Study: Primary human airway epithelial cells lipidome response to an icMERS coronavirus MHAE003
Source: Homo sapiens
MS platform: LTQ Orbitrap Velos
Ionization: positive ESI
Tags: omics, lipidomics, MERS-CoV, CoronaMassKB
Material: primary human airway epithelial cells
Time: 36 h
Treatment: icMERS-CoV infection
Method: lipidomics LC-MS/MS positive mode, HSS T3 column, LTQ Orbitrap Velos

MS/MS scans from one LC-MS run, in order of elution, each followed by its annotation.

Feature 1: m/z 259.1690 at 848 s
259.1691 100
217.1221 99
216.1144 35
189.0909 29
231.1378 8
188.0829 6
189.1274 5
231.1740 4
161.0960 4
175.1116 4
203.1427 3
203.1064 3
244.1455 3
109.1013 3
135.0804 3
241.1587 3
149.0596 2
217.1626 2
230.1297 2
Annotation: The ion is C17H23O2+. Confidence 1.00.
Peaks: 189.0909: C12H13O2+ (loss of C5H10) | 189.1274: C13H17O+ (loss of C4H6O) | 216.1144: C14H16O2+• | 217.1221: C14H17O2+ (loss of C3H6) | 231.1378: C15H19O2+ (loss of C2H4) | 231.1740: C16H23O+ (loss of CO) | 259.1691: C17H23O2+ precursor

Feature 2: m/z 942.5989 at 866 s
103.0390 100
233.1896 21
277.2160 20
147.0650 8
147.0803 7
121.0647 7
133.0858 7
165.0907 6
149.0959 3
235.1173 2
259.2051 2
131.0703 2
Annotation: Ion C46H88NO18+, likely [M+NH4]+ of C46H84O18; structure open. Confidence 0.93.
Chance of each structure for C46H84O18 [M+NH4]+: CCCCCCCCc1ccc(OCCOCCOCCOCCOCCOCCOCCOCCOCCOCCOCCOCCOCCOCCOCCOCC(=O)O)cc1: 31% | CC(C)(C)CC(C)(C)c1ccc(OCCOCCOCCOCCOCCOCCOCCOCCOCCOCCOCCOCCOCCOCCOCCOCC(=O)O)cc1 (in silico): 12% | other: 57%
Peaks: 103.0390: C4H7O3+ | 121.0647: C8H9O+ | 133.0858: C6H13O3+ | 147.0650: C6H11O4+ | 147.0803: C10H11O+ | 165.0907: C10H13O2+ | 233.1896: C16H25O+ | 277.2160: C18H29O2+

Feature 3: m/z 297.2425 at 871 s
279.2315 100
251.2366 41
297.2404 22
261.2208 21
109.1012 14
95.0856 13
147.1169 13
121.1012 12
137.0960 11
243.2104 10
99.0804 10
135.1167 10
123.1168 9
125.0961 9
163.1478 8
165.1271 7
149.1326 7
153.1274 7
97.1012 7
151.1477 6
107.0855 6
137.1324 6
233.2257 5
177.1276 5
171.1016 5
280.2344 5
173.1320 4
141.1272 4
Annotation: Ion C18H33O3+, likely [M+H]+ of C18H32O3; structure open. Confidence 0.81.
Peaks: 95.0856: C7H11+ | 97.1012: C7H13+ | 99.0804: C6H11O+ (loss of C12H22O2) | 107.0855: C8H11+ (loss of C10H22O3) | 109.1012: C8H13+ (loss of C10H20O3) | 121.1012: C9H13+ (loss of C9H20O3) | 123.1168: C9H15+ (loss of C9H18O3) | 125.0961: C8H13O+ (loss of C10H20O2) | 135.1167: C10H15+ (loss of C8H18O3) | 137.0960: C9H13O+ (loss of C9H20O2) | 137.1324: C10H17+ (loss of C8H16O3) | 147.1169: C11H15+ (loss of C7H18O3) | 149.1326: C11H17+ (loss of C7H16O3) | 151.1477: C11H19+ (loss of C7H14O3) | 153.1274: C10H17O+ (loss of C8H16O2) | 163.1478: C12H19+ (loss of C6H14O3) | 165.1271: C11H17O+ (loss of C7H16O2) | 171.1016: C9H15O3+ (loss of C9H18) | 233.2257: C17H29+ (loss of CH2O2 + H2O) | 243.2104: C18H27+ (loss of 3 H2O) | 251.2366: C17H31O+ (loss of CH2O2) | 261.2208: C18H29O+ (loss of 2 H2O) | 279.2315: C18H31O2+ (loss of H2O) | 297.2404: C18H33O3+ precursor

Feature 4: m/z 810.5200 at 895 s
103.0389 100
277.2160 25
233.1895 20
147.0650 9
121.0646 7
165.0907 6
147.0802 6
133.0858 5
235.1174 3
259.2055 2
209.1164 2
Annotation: Ion C40H76NO15+, likely [M+NH4]+ of C40H72O15; structure open. Likely class: Benzene and substituted derivatives. Confidence 0.98.
Chance of each structure for C40H72O15 [M+NH4]+: CCCCCCCCc1ccc(OCCOCCOCCOCCOCCOCCOCCOCCOCCOCCOCCOCCOCC(=O)O)cc1: 25% | CC(C)(C)CC(C)(C)c1ccc(OCCOCCOCCOCCOCCOCCOCCOCCOCCOCCOCCOCCOCC(=O)O)cc1 (in silico): 13% | other: 62%
Peaks: 103.0389: C4H7O3+ | 121.0646: C8H9O+ | 133.0858: C6H13O3+ | 147.0650: C6H11O4+ | 147.0802: C10H11O+ | 165.0907: C10H13O2+ | 233.1895: C16H25O+ | 277.2160: C18H29O2+

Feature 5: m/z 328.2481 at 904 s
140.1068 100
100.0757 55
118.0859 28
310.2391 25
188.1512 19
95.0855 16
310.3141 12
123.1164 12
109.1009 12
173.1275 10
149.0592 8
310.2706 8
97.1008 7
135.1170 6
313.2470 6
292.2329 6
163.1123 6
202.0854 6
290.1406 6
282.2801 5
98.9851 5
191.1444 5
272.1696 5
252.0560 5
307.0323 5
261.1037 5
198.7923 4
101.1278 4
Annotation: Best ion formula, uncertain: C18H34NO4+. Confidence 0.64.
Peaks: 95.0855: C7H11+ | 97.1008: C7H13+ | 100.0757: C5H10NO+ | 109.1009: C8H13+ | 118.0859: C5H12NO2+ | 123.1164: C9H15+ | 135.1170: C10H15+ (loss of C8H19NO4) | 140.1068: C8H14NO+ (loss of C10H20O3) | 149.0592: C9H9O2+ (loss of C9H25NO2) | 163.1123: C11H15O+ (loss of C7H19NO3) | 310.2391: C18H32NO3+ (loss of H2O)

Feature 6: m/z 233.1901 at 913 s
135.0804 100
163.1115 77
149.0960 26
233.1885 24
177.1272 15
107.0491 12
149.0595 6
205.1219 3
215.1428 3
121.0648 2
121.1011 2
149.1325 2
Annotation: The ion is C16H25O+. Confidence 1.00.
Chance of each structure for C16H24O [M+H]+: 6-ethoxy-1,1,4,4-tetramethyl-2,3-dihydronaphthalene, CCOc1ccc2c(c1)C(C)(C)CCC2(C)C: 6% | 3-ethyl-5,5,8,8-tetramethyl-6,7-dihydronaphthalen-2-ol, CCc1cc2c(cc1O)C(C)(C)CCC2(C)C: 5% | other: 89%
Peaks: 107.0491: C7H7O+ (loss of C9H18) | 135.0804: C9H11O+ (loss of C7H14) | 149.0960: C10H13O+ (loss of C6H12) | 163.1115: C11H15O+ (loss of C5H10) | 177.1272: C12H17O+ (loss of C4H8) | 233.1885: C16H25O+ precursor

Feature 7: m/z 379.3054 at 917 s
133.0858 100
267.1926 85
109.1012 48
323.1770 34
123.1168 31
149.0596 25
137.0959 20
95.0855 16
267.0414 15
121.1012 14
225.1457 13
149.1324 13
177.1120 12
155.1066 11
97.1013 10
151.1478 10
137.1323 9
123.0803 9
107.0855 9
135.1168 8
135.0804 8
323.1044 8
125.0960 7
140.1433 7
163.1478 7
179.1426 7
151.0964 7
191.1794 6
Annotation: Ion C20H43O6+, likely [M+H]+ of C20H42O6; structure open. Likely class: Organooxygen compounds. Confidence 0.98.
Chance of each structure for C20H42O6 [M+H]+: 2-[2-[2-[2-(2-decoxyethoxy)ethoxy]ethoxy]ethoxy]ethanol, CCCCCCCCCCOCCOCCOCCOCCOCCO: 38% | CCCCCCC(C)CCOCCOCCOCCOCCOCCO: 3% | other: 59%
Peaks: 95.0855: C7H11+ | 97.1013: C7H13+ | 107.0855: C8H11+ | 109.1012: C8H13+ | 121.1012: C9H13+ | 123.0803: C8H11O+ | 123.1168: C9H15+ | 125.0960: C8H13O+ | 133.0858: C6H13O3+ | 135.0804: C9H11O+ | 135.1168: C10H15+ | 137.0959: C9H13O+ | 137.1323: C10H17+ | 149.1324: C11H17+ | 151.0964: C6H15O4+ | 151.1478: C11H19+ | 155.1066: C9H15O2+ | 163.1478: C12H19+ | 177.1120: C8H17O4+ | 179.1426: C12H19O+ | 191.1794: C14H23+ (loss of C6H20O6)

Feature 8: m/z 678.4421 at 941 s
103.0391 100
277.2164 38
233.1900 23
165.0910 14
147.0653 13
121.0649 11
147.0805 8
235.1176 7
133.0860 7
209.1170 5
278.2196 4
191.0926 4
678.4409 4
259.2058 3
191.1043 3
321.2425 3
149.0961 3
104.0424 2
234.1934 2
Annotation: Ion C34H64NO12+, likely [M+NH4]+ of C34H60O12; structure open. Confidence 0.99.
Chance of each structure for C34H60O12 [M+NH4]+: CC(C)(C)CC(C)(C)c1ccc(OCCOCCOCCOCCOCCOCCOCCOCCOCCOCC(=O)O)cc1 (in silico): 14% | CCCCCCCCc1ccc(OCCOCCOCCOCCOCCOCCOCCOCCOCCOCC(=O)O)cc1: 14% | other: 72%
Peaks: 103.0391: C4H7O3+ | 121.0649: C8H9O+ | 133.0860: C6H13O3+ | 147.0653: C6H11O4+ | 147.0805: C10H11O+ | 165.0910: C10H13O2+ | 209.1170: C12H17O3+ | 233.1900: C16H25O+ | 235.1176: C10H19O6+ | 277.2164: C18H29O2+ | 678.4409: C34H64NO12+ precursor

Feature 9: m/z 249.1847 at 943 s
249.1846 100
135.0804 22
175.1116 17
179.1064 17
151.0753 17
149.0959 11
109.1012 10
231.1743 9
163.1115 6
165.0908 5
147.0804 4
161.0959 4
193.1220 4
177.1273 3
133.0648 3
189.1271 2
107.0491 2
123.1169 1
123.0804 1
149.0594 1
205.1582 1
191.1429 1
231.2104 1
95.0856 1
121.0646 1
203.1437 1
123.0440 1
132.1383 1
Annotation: Ion C16H25O2+, likely [M+H]+ of C16H24O2; structure open. Confidence 0.97.
Peaks: 95.0856: C7H11+ (loss of C9H14O2) | 107.0491: C7H7O+ (loss of C9H18O) | 109.1012: C8H13+ (loss of C8H12O2) | 121.0646: C8H9O+ (loss of C8H16O) | 123.0804: C8H11O+ (loss of C8H14O) | 123.1169: C9H15+ (loss of C7H10O2) | 133.0648: C9H9O+ (loss of C7H16O) | 135.0804: C9H11O+ (loss of C7H14O) | 147.0804: C10H11O+ (loss of C6H14O) | 149.0594: C9H9O2+ (loss of C7H16) | 149.0959: C10H13O+ (loss of C6H12O) | 151.0753: C9H11O2+ (loss of C7H14) | 161.0959: C11H13O+ (loss of C5H12O) | 163.1115: C11H15O+ (loss of C5H10O) | 165.0908: C10H13O2+ (loss of C6H12) | 175.1116: C12H15O+ (loss of C4H10O) | 177.1273: C12H17O+ (loss of C4H8O) | 179.1064: C11H15O2+ (loss of C5H10) | 189.1271: C13H17O+ (loss of C3H8O) | 191.1429: C13H19O+ (loss of C3H6O) | 193.1220: C12H17O2+ (loss of C4H8) | 203.1437: C14H19O+ (loss of C2H6O) | 205.1582: C14H21O+ (loss of C2H4O) | 231.1743: C16H23O+ (loss of H2O) | 249.1846: C16H25O2+ precursor

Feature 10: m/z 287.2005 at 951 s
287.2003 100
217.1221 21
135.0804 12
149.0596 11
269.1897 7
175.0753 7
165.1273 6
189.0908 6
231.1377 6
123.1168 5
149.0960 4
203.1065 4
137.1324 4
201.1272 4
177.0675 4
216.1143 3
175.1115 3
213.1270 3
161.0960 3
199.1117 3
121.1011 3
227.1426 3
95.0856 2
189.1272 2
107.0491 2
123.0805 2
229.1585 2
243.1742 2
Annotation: The ion is C19H27O2+. Confidence 0.93.
Peaks: 95.0856: C7H11+ (loss of C12H16O2) | 107.0491: C7H7O+ (loss of C12H20O) | 121.1011: C9H13+ (loss of C10H14O2) | 123.0805: C8H11O+ (loss of C11H16O) | 123.1168: C9H15+ (loss of C10H12O2) | 135.0804: C9H11O+ (loss of C10H16O) | 137.1324: C10H17+ (loss of C9H10O2) | 149.0596: C9H9O2+ (loss of C10H18) | 149.0960: C10H13O+ (loss of C9H14O) | 161.0960: C11H13O+ (loss of C8H14O) | 165.1273: C11H17O+ (loss of C8H10O) | 175.0753: C11H11O2+ (loss of C8H16) | 175.1115: C12H15O+ (loss of C7H12O) | 189.0908: C12H13O2+ (loss of C7H14) | 189.1272: C13H17O+ (loss of C6H10O) | 199.1117: C14H15O+ (loss of C5H12O) | 201.1272: C14H17O+ (loss of C5H10O) | 203.1065: C13H15O2+ (loss of C6H12) | 213.1270: C15H17O+ (loss of C4H10O) | 216.1143: C14H16O2+• | 217.1221: C14H17O2+ (loss of C5H10) | 227.1426: C16H19O+ (loss of C3H8O) | 229.1585: C16H21O+ (loss of C3H6O) | 231.1377: C15H19O2+ (loss of C4H8) | 243.1742: C17H23O+ (loss of C2H4O) | 269.1897: C19H25O+ (loss of H2O) | 287.2003: C19H27O2+ precursor

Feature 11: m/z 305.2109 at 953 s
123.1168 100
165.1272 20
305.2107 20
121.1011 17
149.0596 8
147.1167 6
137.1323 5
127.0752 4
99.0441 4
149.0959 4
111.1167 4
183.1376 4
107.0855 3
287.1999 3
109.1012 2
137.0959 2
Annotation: The ion is C19H29O3+. Confidence 0.98.
Peaks: 99.0441: C5H7O2+ | 121.1011: C9H13+ (loss of C10H16O3) | 123.1168: C9H15+ (loss of C10H14O3) | 127.0752: C7H11O2+ (loss of C12H18O) | 137.1323: C10H17+ (loss of C9H12O3) | 147.1167: C11H15+ (loss of C8H14O3) | 149.0596: C9H9O2+ (loss of C10H20O) | 165.1272: C11H17O+ (loss of C8H12O2) | 305.2107: C19H29O3+ precursor

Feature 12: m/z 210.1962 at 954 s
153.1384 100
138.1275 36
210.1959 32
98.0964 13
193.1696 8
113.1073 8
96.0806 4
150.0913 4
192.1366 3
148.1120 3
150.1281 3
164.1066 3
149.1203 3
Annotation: Ion C12H24N3+, likely [M+H]+ of C12H23N3; structure open. Confidence 0.85.
Peaks: 96.0806: C6H10N+ (loss of C6H14N2) | 98.0964: C6H12N+ (loss of C6H12N2) | 113.1073: C6H13N2+ (loss of C6H11N) | 138.1275: C9H16N+ (loss of C3H8N2) | 153.1384: C9H17N2+ (loss of C3H7N) | 193.1696: C12H21N2+ (loss of NH3) | 210.1959: C12H24N3+ precursor

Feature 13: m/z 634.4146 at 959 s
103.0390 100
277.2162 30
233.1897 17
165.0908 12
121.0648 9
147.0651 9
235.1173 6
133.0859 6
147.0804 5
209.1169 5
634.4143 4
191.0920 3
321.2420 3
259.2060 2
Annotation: Ion C32H60NO11+, likely [M+NH4]+ of C32H56O11; structure open. Confidence 0.92.
Chance of each structure for C32H56O11 [M+NH4]+: CC(C)(C)CC(C)(C)c1ccc(OCCOCCOCCOCCOCCOCCOCCOCCOCC(=O)O)cc1 (in silico): 16% | CCCCCCCCc1ccc(OCCOCCOCCOCCOCCOCCOCCOCCOCC(=O)O)cc1: 7% | CCCCCCCCc1ccccc1OCCOCCOCCOCCOCCOCCOCCOCCOCC(=O)O: 4% | other: 73%
Peaks: 103.0390: C4H7O3+ | 121.0648: C8H9O+ | 133.0859: C6H13O3+ | 147.0651: C6H11O4+ | 147.0804: C10H11O+ | 165.0908: C10H13O2+ | 209.1169: C12H17O3+ | 233.1897: C16H25O+ | 235.1173: C10H19O6+ | 277.2162: C18H29O2+ | 634.4143: C32H60NO11+ precursor

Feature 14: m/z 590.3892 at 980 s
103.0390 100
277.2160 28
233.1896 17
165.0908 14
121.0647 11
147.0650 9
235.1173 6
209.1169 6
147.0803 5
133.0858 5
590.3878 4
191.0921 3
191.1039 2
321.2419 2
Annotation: Ion C30H56NO10+, likely [M+NH4]+ of C30H52O10; structure open. Likely class: Benzene and substituted derivatives. Confidence 0.98.
Chance of each structure for C30H52O10 [M+NH4]+: CC(C)(C)CC(C)(C)c1ccc(OCCOCCOCCOCCOCCOCCOCCOCC(=O)O)cc1 (in silico): 20% | CCCCCCCCc1ccc(OCCOCCOCCOCCOCCOCCOCCOCC(=O)O)cc1: 8% | other: 72%
Peaks: 103.0390: C4H7O3+ | 121.0647: C8H9O+ | 133.0858: C6H13O3+ | 147.0650: C6H11O4+ | 147.0803: C10H11O+ | 165.0908: C10H13O2+ | 209.1169: C12H17O3+ | 233.1896: C16H25O+ | 235.1173: C10H19O6+ | 277.2160: C18H29O2+ | 590.3878: C30H56NO10+ precursor

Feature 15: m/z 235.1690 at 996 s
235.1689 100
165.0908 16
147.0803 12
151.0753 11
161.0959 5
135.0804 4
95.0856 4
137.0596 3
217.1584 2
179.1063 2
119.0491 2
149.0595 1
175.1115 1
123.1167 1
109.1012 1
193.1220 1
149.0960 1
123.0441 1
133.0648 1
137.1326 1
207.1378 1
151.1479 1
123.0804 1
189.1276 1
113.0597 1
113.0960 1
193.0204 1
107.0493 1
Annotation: Ion C15H23O2+, likely [M+H]+ of C15H22O2; structure open. Likely class: Organooxygen compounds. Confidence 0.96.
Peaks: 95.0856: C7H11+ (loss of C8H12O2) | 109.1012: C8H13+ (loss of C7H10O2) | 113.0597: C6H9O2+ (loss of C9H14) | 119.0491: C8H7O+ (loss of C7H16O) | 123.0441: C7H7O2+ (loss of C8H16) | 123.0804: C8H11O+ (loss of C7H12O) | 123.1167: C9H15+ (loss of C6H8O2) | 133.0648: C9H9O+ (loss of C6H14O) | 135.0804: C9H11O+ (loss of C6H12O) | 137.0596: C8H9O2+ (loss of C7H14) | 137.1326: C10H17+ (loss of C5H6O2) | 147.0803: C10H11O+ (loss of C5H12O) | 149.0595: C9H9O2+ (loss of C6H14) | 149.0960: C10H13O+ (loss of C5H10O) | 151.0753: C9H11O2+ (loss of C6H12) | 151.1479: C11H19+ (loss of C4H4O2) | 161.0959: C11H13O+ (loss of C4H10O) | 165.0908: C10H13O2+ (loss of C5H10) | 175.1115: C12H15O+ (loss of C3H8O) | 179.1063: C11H15O2+ (loss of C4H8) | 189.1276: C13H17O+ (loss of C2H6O) | 193.1220: C12H17O2+ (loss of C3H6) | 207.1378: C13H19O2+ (loss of C2H4) | 217.1584: C15H21O+ (loss of H2O) | 235.1689: C15H23O2+ precursor

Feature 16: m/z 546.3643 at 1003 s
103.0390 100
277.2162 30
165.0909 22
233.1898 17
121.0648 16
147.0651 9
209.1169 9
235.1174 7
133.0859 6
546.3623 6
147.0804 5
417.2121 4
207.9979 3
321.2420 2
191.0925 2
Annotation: Ion C28H52NO9+, likely [M+NH4]+ of C28H48O9; structure open. Likely class: Benzene and substituted derivatives. Confidence 0.99.
Chance of each structure for C28H48O9 [M+NH4]+: CC(C)(C)CC(C)(C)c1ccc(OCCOCCOCCOCCOCCOCCOCC(=O)O)cc1 (in silico): 21% | other: 79%
Peaks: 103.0390: C4H7O3+ | 121.0648: C8H9O+ | 133.0859: C6H13O3+ | 147.0651: C6H11O4+ | 147.0804: C10H11O+ | 165.0909: C10H13O2+ | 209.1169: C12H17O3+ | 233.1898: C16H25O+ | 235.1174: C10H19O6+ | 277.2162: C18H29O2+ | 417.2121: C20H33O9+ (loss of C8H19N) | 546.3623: C28H52NO9+ precursor

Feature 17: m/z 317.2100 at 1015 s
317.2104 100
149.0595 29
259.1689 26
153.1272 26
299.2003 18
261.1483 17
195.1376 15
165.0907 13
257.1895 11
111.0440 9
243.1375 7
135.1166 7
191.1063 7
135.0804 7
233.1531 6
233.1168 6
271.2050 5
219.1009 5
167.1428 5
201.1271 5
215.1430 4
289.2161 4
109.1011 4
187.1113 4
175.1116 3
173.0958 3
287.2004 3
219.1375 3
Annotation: The ion is C20H29O3+. Confidence 0.99.
Peaks: 109.1011: C8H13+ | 111.0440: C6H7O2+ | 135.0804: C9H11O+ (loss of C11H18O2) | 135.1166: C10H15+ (loss of C10H14O3) | 149.0595: C9H9O2+ (loss of C11H20O) | 153.1272: C10H17O+ (loss of C10H12O2) | 165.0907: C10H13O2+ (loss of C10H16O) | 167.1428: C11H19O+ (loss of C9H10O2) | 173.0958: C12H13O+ (loss of C8H16O2) | 175.1116: C12H15O+ (loss of C8H14O2) | 187.1113: C13H15O+ (loss of C7H14O2) | 191.1063: C12H15O2+ (loss of C8H14O) | 195.1376: C12H19O2+ (loss of C8H10O) | 201.1271: C14H17O+ (loss of C6H12O2) | 215.1430: C15H19O+ (loss of C5H10O2) | 219.1009: C13H15O3+ (loss of C7H14) | 219.1375: C14H19O2+ (loss of C6H10O) | 233.1168: C14H17O3+ (loss of C6H12) | 233.1531: C15H21O2+ (loss of C5H8O) | 243.1375: C16H19O2+ (loss of C4H10O) | 257.1895: C18H25O+ (loss of C2H4O2) | 259.1689: C17H23O2+ (loss of C3H6O) | 261.1483: C16H21O3+ (loss of C4H8) | 271.2050: C19H27O+ (loss of CH2O2) | 287.2004: C19H27O2+ (loss of CH2O) | 289.2161: C19H29O2+ (loss of CO) | 299.2003: C20H27O2+ (loss of H2O) | 317.2104: C20H29O3+ precursor

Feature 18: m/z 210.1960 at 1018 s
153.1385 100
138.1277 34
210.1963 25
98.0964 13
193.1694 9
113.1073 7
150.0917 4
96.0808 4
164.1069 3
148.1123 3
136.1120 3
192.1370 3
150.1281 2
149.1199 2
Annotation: Ion C12H24N3+, likely [M+H]+ of C12H23N3; structure open. Confidence 0.85.
Peaks: 98.0964: C6H12N+ (loss of C6H12N2) | 113.1073: C6H13N2+ (loss of C6H11N) | 138.1277: C9H16N+ (loss of C3H8N2) | 153.1385: C9H17N2+ (loss of C3H7N) | 193.1694: C12H21N2+ (loss of NH3) | 210.1963: C12H24N3+ precursor

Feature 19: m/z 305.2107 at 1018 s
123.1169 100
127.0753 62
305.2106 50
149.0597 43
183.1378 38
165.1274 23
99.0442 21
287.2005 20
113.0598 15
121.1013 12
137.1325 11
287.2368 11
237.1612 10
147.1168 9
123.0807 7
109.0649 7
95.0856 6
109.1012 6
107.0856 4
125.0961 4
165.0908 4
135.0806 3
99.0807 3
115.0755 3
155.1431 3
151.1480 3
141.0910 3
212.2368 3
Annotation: The ion is C19H29O3+. Confidence 0.98.
Peaks: 95.0856: C7H11+ | 99.0442: C5H7O2+ | 107.0856: C8H11+ (loss of C11H18O3) | 109.0649: C7H9O+ (loss of C12H20O2) | 109.1012: C8H13+ (loss of C11H16O3) | 113.0598: C6H9O2+ (loss of C13H20O) | 121.1013: C9H13+ (loss of C10H16O3) | 123.0807: C8H11O+ (loss of C11H18O2) | 123.1169: C9H15+ (loss of C10H14O3) | 125.0961: C8H13O+ (loss of C11H16O2) | 127.0753: C7H11O2+ (loss of C12H18O) | 137.1325: C10H17+ (loss of C9H12O3) | 147.1168: C11H15+ (loss of C8H14O3) | 149.0597: C9H9O2+ (loss of C10H20O) | 165.0908: C10H13O2+ (loss of C9H16O) | 165.1274: C11H17O+ (loss of C8H12O2) | 183.1378: C11H19O2+ (loss of C8H10O) | 287.2005: C19H27O2+ (loss of H2O) | 305.2106: C19H29O3+ precursor

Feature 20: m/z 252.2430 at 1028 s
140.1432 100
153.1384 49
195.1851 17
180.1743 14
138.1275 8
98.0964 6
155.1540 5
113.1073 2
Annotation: Ion C15H30N3+, likely [M+H]+ of C15H29N3; structure open. Confidence 0.98.
Peaks: 98.0964: C6H12N+ (loss of C9H18N2) | 138.1275: C9H16N+ (loss of C6H14N2) | 140.1432: C9H18N+ (loss of C6H12N2) | 153.1384: C9H17N2+ (loss of C6H13N) | 155.1540: C9H19N2+ (loss of C6H11N) | 180.1743: C12H22N+ (loss of C3H8N2) | 195.1851: C12H23N2+ (loss of C3H7N)

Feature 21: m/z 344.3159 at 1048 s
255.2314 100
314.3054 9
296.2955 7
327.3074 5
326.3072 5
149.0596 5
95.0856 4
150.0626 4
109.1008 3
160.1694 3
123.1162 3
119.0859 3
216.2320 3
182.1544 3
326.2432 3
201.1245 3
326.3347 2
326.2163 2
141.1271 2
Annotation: Best ion formula, uncertain: C20H42NO3+. Confidence 0.89.
Peaks: 255.2314: C16H31O2+ (loss of C4H11NO) | 296.2955: C19H38NO+ (loss of CH4O2) | 314.3054: C19H40NO2+ (loss of CH2O) | 326.3072: C20H40NO2+ (loss of H2O)

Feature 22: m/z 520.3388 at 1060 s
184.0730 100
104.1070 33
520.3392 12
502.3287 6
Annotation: [M+H]+ of LPC 18:2, C26H50NO7P (rule-based lipid annotation). The chain is known only by its carbons and double bonds.
Peaks: 104.1070: C5H14NO+ | 184.0730: C5H15NO4P+ | 502.3287: C26H49NO6P+ (loss of H2O) | 520.3392: C26H51NO7P+ precursor
